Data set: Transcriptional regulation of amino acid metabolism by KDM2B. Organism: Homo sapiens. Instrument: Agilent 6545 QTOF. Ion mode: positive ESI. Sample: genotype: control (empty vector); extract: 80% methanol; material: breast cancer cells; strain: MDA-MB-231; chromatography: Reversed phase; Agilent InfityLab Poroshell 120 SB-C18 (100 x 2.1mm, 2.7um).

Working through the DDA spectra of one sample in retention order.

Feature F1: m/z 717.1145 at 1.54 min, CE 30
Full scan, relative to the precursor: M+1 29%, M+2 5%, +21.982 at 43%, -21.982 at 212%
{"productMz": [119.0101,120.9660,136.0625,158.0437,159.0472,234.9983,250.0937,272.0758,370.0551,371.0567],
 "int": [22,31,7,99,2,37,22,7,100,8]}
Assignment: Ion formula C20H28N10NaO14P2+; adduct and structure open. Class: Purine nucleotides.
Peak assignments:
136.0625: C5H6N5+

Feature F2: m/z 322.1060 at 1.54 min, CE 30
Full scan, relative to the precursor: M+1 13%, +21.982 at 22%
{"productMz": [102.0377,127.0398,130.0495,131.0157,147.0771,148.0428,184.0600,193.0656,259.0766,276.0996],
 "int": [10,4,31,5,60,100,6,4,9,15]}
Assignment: C11H20N3O6S+; most likely C11H19N3O6S as [M+H]+. No structure assigned.
Possible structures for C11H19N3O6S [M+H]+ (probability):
0.13 CC(NC(CS)C(=O)O)C(=O)NC(CCC(N)=O)C(=O)O (in silico)
0.87 none of these
Peak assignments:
102.0377: C4H8NS+
127.0398: C6H7O3+
130.0495: C5H8NO3+
131.0157: C5H7O2S+
147.0771: C5H11N2O3+
148.0428: C5H10NO2S+
193.0656: C6H13N2O3S+
259.0766: C10H15N2O4S+ (CH5NO2 lost)

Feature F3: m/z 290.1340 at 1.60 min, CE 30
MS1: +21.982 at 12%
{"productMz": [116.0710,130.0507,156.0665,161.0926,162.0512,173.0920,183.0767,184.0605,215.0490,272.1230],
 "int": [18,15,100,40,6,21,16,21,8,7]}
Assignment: C11H20N3O6+; most likely C11H19N3O6 as [M+H]+. No structure assigned.
Peak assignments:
116.0710: C5H10NO2+
130.0507: C5H8NO3+
156.0665: C7H10NO3+
161.0926: C6H13N2O3+
162.0512: C4H8N3O4+
173.0920: C7H13N2O3+
183.0767: C8H11N2O3+
184.0605: C8H10NO4+

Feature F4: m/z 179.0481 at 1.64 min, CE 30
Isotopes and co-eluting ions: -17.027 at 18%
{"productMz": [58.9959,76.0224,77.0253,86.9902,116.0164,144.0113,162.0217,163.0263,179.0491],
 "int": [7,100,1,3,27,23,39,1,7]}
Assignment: Ion formula C5H11N2O3S+; adduct and structure open.
Peak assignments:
58.9959: C2H3S+
76.0224: C2H6NS+
116.0164: C4H6NOS+ (CH5NO2 lost)
144.0113: C5H6NO2S+ (H2O + NH3 lost)
162.0217: C5H8NO3S+ (NH3 lost)
179.0491: C5H11N2O3S+ precursor

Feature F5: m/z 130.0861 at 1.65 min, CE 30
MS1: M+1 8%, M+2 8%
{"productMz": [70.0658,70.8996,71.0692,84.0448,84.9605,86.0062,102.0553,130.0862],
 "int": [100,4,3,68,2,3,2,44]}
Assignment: Ion formula C6H12NO2+; adduct and structure open. Possibly formed in the source.
Peak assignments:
70.0658: C4H8N+ (C2H4O2 lost)
84.0448: C4H6NO+ (C2H6O lost)
130.0862: C6H12NO2+ precursor
